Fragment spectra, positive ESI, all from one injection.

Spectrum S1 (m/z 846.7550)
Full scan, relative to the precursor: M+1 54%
109.0990 [0.082], 121.0970 [0.020], 123.1164 [0.050] "C9H15+", 135.1172 [0.039],
137.1304 [0.039], 149.1309 [0.024], 211.1925 [0.028], 211.2091 [0.050],
245.2290 [0.022], 246.2313 [0.021], 263.2315 [0.033], 263.2447 [0.033],
264.2422 [0.023], 265.2455 [0.026], 265.2568 [0.030], 285.2462 [0.034],
547.4715 [0.802] "C35H63O4+", 548.4673 [0.212] "C34H62NO4+", 548.4913 [0.188] "C31H66NO6+", 549.4865 [1.000] "C35H65O4+",
549.5549 [0.033], 550.4960 [0.338], 551.4927 [0.051], 573.4581 [0.083],
573.4944 [0.098], 574.4822 [0.025], 575.5060 [0.103] "C37H67O4+", 576.4977 [0.022],
601.5210 [0.793] "C39H69O4+", 602.4197 [0.020], 602.5207 [0.408], 603.5247 [0.062],
829.7366 [0.041], 846.7628 [0.258] "C53H100NO6+ precursor"
Interpretation: Ion formula C53H100NO6+; adduct and structure open. Confidence 0.99. RT 501 s. Collision energy 20.

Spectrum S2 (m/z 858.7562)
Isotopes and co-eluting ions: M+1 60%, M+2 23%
121.1020 [0.028], 135.1165 [0.064] "C10H15+", 135.1235 [0.021], 148.1150 [0.020],
167.1153 [0.027], 205.1999 [0.071], 223.1998 [0.034], 251.2486 [0.028],
282.2823 [0.031], 285.2167 [0.024], 337.2775 [0.158], 338.2915 [0.040],
339.2859 [0.120], 559.4635 [0.297], 559.5031 [0.081], 560.3564 [0.047],
560.4805 [0.046], 561.4839 [0.523] "C36H65O4+", 562.4928 [0.159], 563.4946 [0.040],
563.5212 [0.025], 574.4802 [0.022], 575.5012 [0.047] "C37H67O4+", 577.5081 [0.025],
585.4661 [0.023], 585.4974 [0.064], 599.5031 [0.031], 600.5107 [0.039],
601.5181 [1.000] "C39H69O4+", 602.4769 [0.043] "C37H64NO5+", 602.5335 [0.681] "C35H72NO6+", 603.5447 [0.094],
841.7343 [0.048] "C54H97O6+ (loss of NH3)", 842.5126 [0.076], 842.7164 [0.038], 858.7452 [0.216] "C54H100NO6+ precursor"
Interpretation: Ion formula C54H100NO6+; adduct and structure open. Confidence 0.96. RT 501 s. Collision energy 20.

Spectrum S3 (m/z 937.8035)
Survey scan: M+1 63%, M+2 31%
116.1017 [0.297], 134.1189 [0.640] "C6H16NO2+", 199.0923 [0.313] "C5H15N2O6+", 531.4877 [0.875] "C34H63N2O2+",
596.4701 [0.281] "C38H62NO4+", 620.5684 [0.359], 657.3895 [0.547], 661.5676 [0.375] "C44H73N2O2+",
736.2750 [0.328], 787.7791 [1.000] "C55H99N2+", 851.7396 [0.687] "C58H95N2O2+ (loss of CH10O4)"
Interpretation: Ion formula C59H105N2O6+; adduct and structure open. Another ion of the same compound would help confirm this. Confidence 0.92. RT 501 s. Collision energy 20.

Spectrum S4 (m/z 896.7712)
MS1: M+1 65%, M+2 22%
121.1033 [0.053], 123.1159 [0.050] "C9H15+", 135.1169 [0.032], 161.1338 [0.022],
173.1281 [0.038], 261.2253 [0.050], 263.2348 [0.058] "C18H31O+", 265.2519 [0.036],
317.2499 [0.031], 337.2742 [0.030], 361.2969 [0.028], 597.4856 [0.298] "C39H65O4+",
597.5065 [0.105] "C36H69O6+", 598.4922 [0.149], 599.5028 [1.000] "C39H67O4+", 600.5079 [0.546],
601.5163 [0.492] "C39H69O4+", 602.5287 [0.197], 603.5184 [0.040], 603.5439 [0.025],
625.5256 [0.031], 862.7619 [0.024], 879.6815 [0.050], 879.7438 [0.237] "C57H99O6+ (loss of NH3)",
880.7485 [0.140], 881.7375 [0.021], 881.7792 [0.055], 896.7675 [0.494] "C57H102NO6+ precursor"
Interpretation: Lipid: TG 54:6 (C57H98O6, [M+NH4]+). RT 501 s. Collision energy 20.

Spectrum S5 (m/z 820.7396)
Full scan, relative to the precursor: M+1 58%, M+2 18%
109.1008 [0.058] "C8H13+", 111.1166 [0.038], 123.1177 [0.031], 137.1331 [0.042] "C10H17+",
211.2072 [0.087] "C14H27O+", 239.2356 [0.040], 245.2303 [0.037], 263.2360 [0.114] "C18H31O+",
313.2729 [0.025], 521.4572 [0.026], 523.4709 [0.868] "C33H63O4+", 524.4770 [0.305],
525.4686 [0.041], 547.4739 [1.000] "C35H63O4+", 548.4728 [0.425], 549.4822 [0.096],
575.5044 [0.927] "C37H67O4+", 576.5073 [0.380], 577.5087 [0.111], 820.7397 [0.227] "C51H98NO6+ precursor"
Interpretation: [M+NH4]+ of TG 48:2, C51H94O6 (rule-based lipid annotation). RT 501 s. Collision energy 20.

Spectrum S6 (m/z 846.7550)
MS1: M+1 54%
109.1005 [0.065] "C8H13+", 121.1011 [0.044] "C9H13+", 123.1170 [0.054] "C9H15+", 135.1169 [0.028],
137.1259 [0.022], 137.1348 [0.021], 211.2058 [0.036], 245.2252 [0.050] "C18H29+",
263.2377 [0.085] "C18H31O+", 265.2507 [0.049] "C18H33O+", 285.2401 [0.038], 547.4730 [0.764] "C35H63O4+",
548.4383 [0.041], 548.4738 [0.298], 549.4865 [1.000] "C35H65O4+", 550.4927 [0.346],
551.4846 [0.024], 551.5118 [0.020], 573.4886 [0.105] "C37H65O4+", 574.4955 [0.045],
575.5012 [0.103] "C37H67O4+", 576.4917 [0.020], 576.5172 [0.026], 601.5200 [0.873] "C39H69O4+",
602.5237 [0.368], 603.5295 [0.080], 829.7318 [0.064] "C53H97O6+ (loss of NH3)", 830.7349 [0.022],
846.7559 [0.279] "C53H100NO6+ precursor"
Interpretation: triacylglycerol; TG 50:3; C53H96O6; [M+NH4]+. Only the total of carbons and double bonds is known. RT 501 s. Collision energy 20.

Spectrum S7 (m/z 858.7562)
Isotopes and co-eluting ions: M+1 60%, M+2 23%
107.0848 [0.048] "C8H11+", 109.1065 [0.025], 121.1012 [0.032], 123.1133 [0.054],
135.1171 [0.031], 135.1289 [0.031], 163.1538 [0.024], 169.1269 [0.027],
179.1810 [0.038], 223.2014 [0.030], 261.2214 [0.056] "C18H29O+", 263.2394 [0.056],
265.2532 [0.085] "C18H33O+", 337.2825 [0.041], 338.2755 [0.071], 338.2966 [0.041],
339.2905 [0.222] "C21H39O3+", 485.4501 [0.031], 547.4797 [0.064], 559.4710 [0.384] "C36H63O4+",
560.4694 [0.159] "C35H62NO4+", 561.4907 [0.442] "C36H65O4+", 562.4790 [0.055] "C35H64NO4+", 562.5029 [0.063] "C32H68NO6+",
563.4837 [0.046], 579.5702 [0.078] "C38H75O3+", 585.4901 [0.072] "C38H65O4+", 599.5099 [0.034],
601.3456 [0.047], 601.4252 [0.039], 601.5142 [1.000] "C39H69O4+", 601.5414 [0.308] "C36H73O6+",
602.5270 [0.448], 603.5034 [0.052] "C38H67O5+", 660.0784 [0.025], 858.7458 [0.082] "C54H100NO6+ precursor"
Interpretation: Lipid: TG 51:4 (C54H96O6, [M+NH4]+). RT 502 s. Collision energy 20.

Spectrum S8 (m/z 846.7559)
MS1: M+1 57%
109.1010 [0.062] "C8H13+", 111.1164 [0.024], 121.1015 [0.034], 123.1166 [0.040] "C9H15+",
135.1165 [0.030], 191.1764 [0.023], 211.2074 [0.031], 245.2266 [0.023],
263.2349 [0.084] "C18H31O+", 265.2516 [0.044] "C18H33O+", 285.2432 [0.042] "C17H33O3+", 319.2626 [0.021],
339.2916 [0.022], 547.4725 [0.787] "C35H63O4+", 548.4761 [0.315], 549.4871 [1.000] "C35H65O4+",
550.4911 [0.368], 551.4952 [0.056], 573.4927 [0.115] "C37H65O4+", 574.4870 [0.047] "C36H64NO4+",
575.5025 [0.123] "C37H67O4+", 576.5082 [0.038], 601.5193 [0.904] "C39H69O4+", 602.5236 [0.407],
603.5265 [0.067], 829.7247 [0.045] "C53H97O6+ (loss of NH3)", 830.6937 [0.028], 830.7350 [0.030],
846.7568 [0.233] "C53H100NO6+ precursor"
Interpretation: triacylglycerol; TG 50:3; C53H96O6; [M+NH4]+. Sum composition; the individual chains are not resolved. RT 502 s. Collision energy 20.

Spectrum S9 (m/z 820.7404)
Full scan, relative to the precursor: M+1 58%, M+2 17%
109.1012 [0.071] "C8H13+", 123.1141 [0.046], 135.1185 [0.035], 211.2054 [0.047] "C14H27O+",
239.2385 [0.040] "C16H31O+", 263.2392 [0.094] "C18H31O+", 313.2728 [0.031], 523.4719 [0.774] "C33H63O4+",
524.4753 [0.338], 525.4858 [0.058] "C33H65O4+", 547.4721 [1.000] "C35H63O4+", 548.4777 [0.323],
549.4796 [0.060], 564.4319 [0.021], 575.4315 [0.027], 575.5052 [0.947] "C37H67O4+",
576.5064 [0.401], 577.5175 [0.095] "C37H69O4+", 578.5197 [0.021], 820.7391 [0.237] "C51H98NO6+ precursor"
Interpretation: triacylglycerol; TG 48:2; C51H94O6; [M+NH4]+. RT 502 s. Collision energy 20.

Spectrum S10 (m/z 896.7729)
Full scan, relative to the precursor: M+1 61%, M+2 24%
109.1048 [0.055], 121.1056 [0.032], 133.0988 [0.041], 135.1135 [0.027],
137.1306 [0.022], 163.1420 [0.056], 185.1313 [0.021], 241.1935 [0.086] "C18H25+",
243.2070 [0.029], 245.2297 [0.050], 261.2074 [0.024], 261.2311 [0.121],
264.2322 [0.023], 265.2510 [0.046] "C18H33O+", 317.2423 [0.026], 337.2609 [0.093],
523.4520 [0.020], 595.4592 [0.037], 596.4840 [0.030], 597.4806 [0.122],
597.5022 [0.127], 598.4827 [0.078] "C38H64NO4+", 599.4986 [1.000] "C39H67O4+", 600.5093 [0.397],
601.5026 [0.174], 601.5289 [0.209], 602.5243 [0.099], 603.5526 [0.027],
617.5305 [0.041], 659.5213 [0.051] "C41H71O6+", 861.7050 [0.058], 879.7356 [0.125],
879.7848 [0.039], 880.7499 [0.124], 881.7525 [0.198], 896.7841 [0.290]
Interpretation: Ion formula C57H102NO6+; adduct and structure open. Likely class: Glycerolipids. Confidence 0.98. RT 503 s. Collision energy 20.

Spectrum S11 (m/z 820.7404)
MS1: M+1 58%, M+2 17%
111.1174 [0.024], 121.0999 [0.022], 123.1210 [0.056], 189.1599 [0.023],
211.1995 [0.034], 211.2132 [0.030], 212.2098 [0.023], 239.2316 [0.020],
263.2381 [0.046] "C18H31O+", 521.4495 [0.040], 523.3987 [0.027], 523.4711 [0.821] "C33H63O4+",
524.4776 [0.257], 525.4581 [0.023], 535.5519 [0.033], 547.4729 [1.000] "C35H63O4+",
548.4766 [0.368], 549.4890 [0.062] "C35H65O4+", 550.4943 [0.027], 575.5033 [0.716] "C37H67O4+",
576.5015 [0.354] "C36H66NO4+", 577.5166 [0.137] "C37H69O4+", 578.5067 [0.047], 578.5499 [0.026],
820.7432 [0.147] "C51H98NO6+ precursor"
Interpretation: Ion formula C51H98NO6+; adduct and structure open. Confidence 1.00. RT 504 s. Collision energy 20.

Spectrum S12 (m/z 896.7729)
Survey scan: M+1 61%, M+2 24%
109.1032 [0.095], 113.0938 [0.039], 121.0946 [0.055], 121.1030 [0.066],
122.1124 [0.036], 123.1184 [0.076], 135.1162 [0.028], 147.1135 [0.027],
149.1294 [0.034], 154.0929 [0.028], 175.1472 [0.026], 243.2161 [0.035],
263.2398 [0.030], 265.2532 [0.030], 320.2782 [0.103] "C17H38NO4+", 353.3280 [0.028],
577.3562 [0.049], 596.4921 [0.034], 597.4862 [0.127] "C39H65O4+", 597.5512 [0.241],
598.4886 [0.071], 598.5128 [0.041], 598.6542 [0.048], 599.4949 [1.000],
600.4896 [0.236], 600.5161 [0.179] "C35H70NO6+", 601.5179 [0.372] "C39H69O4+", 601.5439 [0.074],
602.5364 [0.148] "C35H72NO6+", 643.5419 [0.043], 655.4953 [0.029], 879.7375 [0.125] "C57H99O6+ (loss of NH3)",
880.6180 [0.037], 880.7491 [0.084], 881.7575 [0.049], 896.7863 [0.255]
Interpretation: Ion formula C57H102NO6+; adduct and structure open. Confidence 0.96. RT 504 s. Collision energy 20.

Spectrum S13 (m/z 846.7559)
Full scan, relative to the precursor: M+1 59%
107.0863 [0.021], 109.1015 [0.075] "C8H13+", 111.1160 [0.022], 121.1022 [0.041] "C9H13+",
123.1168 [0.055] "C9H15+", 135.1159 [0.049] "C10H15+", 137.1334 [0.025], 149.1292 [0.030],
163.1438 [0.030], 211.2040 [0.072] "C14H27O+", 245.2255 [0.031], 263.2372 [0.084] "C18H31O+",
265.2489 [0.062], 285.2383 [0.032], 339.2901 [0.031], 547.4719 [0.852] "C35H63O4+",
548.4763 [0.385], 549.4883 [1.000] "C35H65O4+", 550.4914 [0.410], 551.4958 [0.083],
573.4861 [0.211] "C37H65O4+", 574.4955 [0.105], 575.5048 [0.175] "C37H67O4+", 576.5096 [0.063],
601.5198 [0.907] "C39H69O4+", 602.5233 [0.398], 603.5261 [0.087], 829.7222 [0.059] "C53H97O6+ (loss of NH3)",
830.7352 [0.043], 846.7533 [0.297] "C53H100NO6+ precursor"
Interpretation: Lipid: TG 50:3 (C53H96O6, [M+NH4]+). Sum composition; the individual chains are not resolved. RT 505 s. Collision energy 20.

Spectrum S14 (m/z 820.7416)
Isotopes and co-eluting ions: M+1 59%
105.0744 [0.049], 109.1025 [0.035], 121.0989 [0.069], 123.1161 [0.037],
189.1645 [0.042] "C14H21+", 209.1892 [0.038], 210.2000 [0.041], 210.8063 [0.042],
211.2088 [0.150], 239.2315 [0.048], 263.2327 [0.055], 265.2514 [0.043] "C18H33O+",
275.2639 [0.039], 313.2727 [0.062] "C19H37O3+", 519.4310 [0.055], 521.4573 [0.074] "C33H61O4+",
521.4849 [0.040], 523.4558 [0.338], 523.4843 [0.347], 524.4595 [0.079],
524.4882 [0.191], 547.4694 [1.000] "C35H63O4+", 548.4753 [0.199], 549.4927 [0.098],
551.4869 [0.033], 551.7331 [0.261], 561.4742 [0.034], 563.4913 [0.041],
575.4397 [0.110], 575.4990 [0.542] "C37H67O4+", 576.5059 [0.228], 576.5322 [0.051] "C37H70NO3+",
577.5154 [0.387] "C37H69O4+", 577.5469 [0.071], 578.5335 [0.059], 820.7326 [0.208] "C51H98NO6+ precursor"
Interpretation: Ion formula C51H98NO6+; adduct and structure open. Confidence 0.91. RT 505 s. Collision energy 20.

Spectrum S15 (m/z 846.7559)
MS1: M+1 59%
109.1007 [0.072] "C8H13+", 111.1163 [0.029], 121.1018 [0.044] "C9H13+", 123.1169 [0.051] "C9H15+",
135.1164 [0.046] "C10H15+", 149.1322 [0.027], 211.2078 [0.054], 245.2293 [0.025],
263.2383 [0.084] "C18H31O+", 265.2538 [0.040] "C18H33O+", 285.2410 [0.033], 339.2826 [0.029],
547.4711 [0.838] "C35H63O4+", 548.4761 [0.324], 549.4873 [1.000] "C35H65O4+", 550.4901 [0.386],
551.4965 [0.094], 573.4872 [0.252] "C37H65O4+", 574.4901 [0.081], 575.5010 [0.212] "C37H67O4+",
576.5032 [0.076], 577.5084 [0.029], 601.5182 [0.885] "C39H69O4+", 602.5233 [0.407],
603.5100 [0.036], 603.5345 [0.077] "C39H71O4+", 829.7289 [0.057] "C53H97O6+ (loss of NH3)", 830.7288 [0.028],
846.7535 [0.366] "C53H100NO6+ precursor"
Interpretation: [M+NH4]+ of TG 50:3, C53H96O6 (rule-based lipid annotation). RT 505 s. Collision energy 20.

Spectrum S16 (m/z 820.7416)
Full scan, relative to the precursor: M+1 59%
109.1016 [0.086] "C8H13+", 127.1371 [0.161], 161.1461 [0.057], 179.1812 [0.074],
211.2224 [0.058], 212.2053 [0.085], 225.9242 [0.060], 229.2156 [0.103] "C14H29O2+",
240.2359 [0.105], 263.2335 [0.127], 313.2694 [0.234], 314.2776 [0.068],
339.1666 [0.129], 491.3928 [0.089], 519.4640 [0.062] "C30H63O6+", 521.4343 [0.070],
521.4591 [0.148] "C33H61O4+", 522.4536 [0.086] "C32H60NO4+", 523.4689 [0.540] "C33H63O4+", 524.4780 [0.353],
525.4703 [0.116], 547.4579 [0.905], 547.4823 [0.752], 548.4780 [0.507],
548.5031 [0.245] "C35H66NO3+", 549.4880 [0.456] "C35H65O4+", 550.4644 [0.089], 551.5186 [0.066],
575.5027 [1.000] "C37H67O4+", 576.4937 [0.745], 576.5269 [0.191], 577.5158 [0.860] "C37H69O4+",
578.5049 [0.334], 578.5308 [0.209], 804.7152 [0.067], 820.7326 [0.266] "C51H98NO6+ precursor"
Interpretation: Ion formula C51H98NO6+; adduct and structure open. Likely class: Glycerolipids. Confidence 0.95. RT 506 s. Collision energy 20.

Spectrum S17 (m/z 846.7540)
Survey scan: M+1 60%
109.1002 [0.071] "C8H13+", 111.1175 [0.024], 121.1027 [0.040], 123.1178 [0.047] "C9H15+",
135.1153 [0.054], 137.1324 [0.043] "C10H17+", 149.1308 [0.044], 151.1462 [0.031],
211.2075 [0.060] "C14H27O+", 239.2378 [0.039], 245.2280 [0.042] "C18H29+", 261.2221 [0.040],
263.2383 [0.101] "C18H31O+", 265.2457 [0.037], 265.2574 [0.030], 285.2377 [0.034],
339.2893 [0.039], 547.4728 [0.892] "C35H63O4+", 548.4736 [0.342], 549.4872 [1.000] "C35H65O4+",
550.4901 [0.386], 551.4971 [0.169], 552.5057 [0.055], 573.4878 [0.536] "C37H65O4+",
574.4865 [0.187] "C36H64NO4+", 575.4766 [0.087], 575.5068 [0.198] "C37H67O4+", 576.5052 [0.121],
577.5170 [0.033], 601.5201 [0.870] "C39H69O4+", 602.5244 [0.388], 603.5341 [0.145] "C39H71O4+",
604.5400 [0.030], 829.7249 [0.065] "C53H97O6+ (loss of NH3)", 830.7193 [0.030], 846.7558 [0.400] "C53H100NO6+ precursor"
Interpretation: Lipid: TG 50:3 (C53H96O6, [M+NH4]+). RT 506 s. Collision energy 20.

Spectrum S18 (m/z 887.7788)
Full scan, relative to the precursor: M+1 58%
150.1297 [0.223], 221.1469 [0.253], 522.0623 [0.201], 525.4993 [0.134],
578.6090 [0.156], 589.4986 [0.260] "C36H65N2O4+", 598.4958 [0.342], 601.5287 [0.156] "C38H69N2O3+",
871.7905 [0.149], 887.7756 [1.000] "C55H103N2O6+ precursor"
Interpretation: Ion formula C55H103N2O6+; adduct and structure open. Another ion of the same compound would help confirm this. Confidence 0.97. RT 507 s. Collision energy 20.

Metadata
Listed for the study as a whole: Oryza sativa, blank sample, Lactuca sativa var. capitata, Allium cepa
MS platform: Waters Xevo G2 Q-Tof
Sample metadata: tissue: caryopsis; cultivar: Gohyakumangoku; organism: Oryza sativa
Study: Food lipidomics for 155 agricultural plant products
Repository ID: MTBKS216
